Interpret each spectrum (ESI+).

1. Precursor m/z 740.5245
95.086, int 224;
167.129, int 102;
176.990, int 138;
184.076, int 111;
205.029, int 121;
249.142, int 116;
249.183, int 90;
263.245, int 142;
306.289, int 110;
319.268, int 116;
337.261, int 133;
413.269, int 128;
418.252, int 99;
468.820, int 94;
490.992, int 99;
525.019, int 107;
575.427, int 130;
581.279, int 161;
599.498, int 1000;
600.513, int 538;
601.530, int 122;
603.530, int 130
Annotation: Fragment formulas: 603.530 C39H71O4+, 600.513 C35H71NO4P+, 249.183 C16H25O2+, 184.076 C12H10NO+, 95.086 C7H11+. Ion formula C41H75NO8P+; adduct and structure open. Likely class: Glycerophospholipids. tR 7.6 min.

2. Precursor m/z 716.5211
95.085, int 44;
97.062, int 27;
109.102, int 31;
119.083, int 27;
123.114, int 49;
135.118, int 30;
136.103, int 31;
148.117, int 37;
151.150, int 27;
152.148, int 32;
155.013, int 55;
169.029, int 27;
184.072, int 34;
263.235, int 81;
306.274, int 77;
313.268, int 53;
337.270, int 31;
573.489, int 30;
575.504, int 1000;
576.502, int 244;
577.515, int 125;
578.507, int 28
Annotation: Assigned ions: 577.515 C37H69O4+, 575.504 C37H67O4+, 263.235 C18H31O+, 95.085 C7H11+. Level 3: PE 34:2 | C39H74NO8P | [M+H]+. tR 7.8 min.

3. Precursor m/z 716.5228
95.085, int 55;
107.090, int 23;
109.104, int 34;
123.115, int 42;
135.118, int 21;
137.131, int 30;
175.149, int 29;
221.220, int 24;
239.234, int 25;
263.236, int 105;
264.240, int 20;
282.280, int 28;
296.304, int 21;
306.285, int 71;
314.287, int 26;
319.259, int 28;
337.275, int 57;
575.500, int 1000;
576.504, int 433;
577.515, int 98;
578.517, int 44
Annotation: Fragment formulas: 575.500 C37H67O4+, 263.236 C18H31O+. PE 34:2, C39H74NO8P, [M+H]+; phosphatidylethanolamine by its class-specific fragments. Only the total of carbons and double bonds is known. tR 8.0 min.

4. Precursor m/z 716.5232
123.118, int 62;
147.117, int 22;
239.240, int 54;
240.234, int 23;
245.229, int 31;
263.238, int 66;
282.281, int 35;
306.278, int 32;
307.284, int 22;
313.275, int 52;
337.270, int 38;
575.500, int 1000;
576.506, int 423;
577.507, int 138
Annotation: Assigned ions: 575.500 C37H67O4+, 313.275 C19H37O3+, 263.238 C18H31O+. Fragments are those of a phosphatidylethanolamine. Mass fits PE 34:2, C39H74NO8P, as [M+H]+. tR 8.0 min.

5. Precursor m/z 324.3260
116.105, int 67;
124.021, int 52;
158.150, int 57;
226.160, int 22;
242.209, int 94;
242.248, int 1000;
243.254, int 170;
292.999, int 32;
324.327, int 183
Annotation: C21H42NO+; most likely C21H41NO as [M+H]+. No structure assigned. tR 8.0 min.
Structure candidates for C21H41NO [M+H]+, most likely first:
  0.23 CCCCCCCCCCCCCCC(=O)NC1CCCCC1 (in silico)
  0.77 none of these

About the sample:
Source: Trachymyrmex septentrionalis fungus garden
Mass spectrometer: maXis
Extract: DCM:MeOH 2:1
Method: C18 UHPLC, maXis Q-TOF ESI
Material: fungus garden
Project: 20180213 NSF FGA metadata MassIVE
Repository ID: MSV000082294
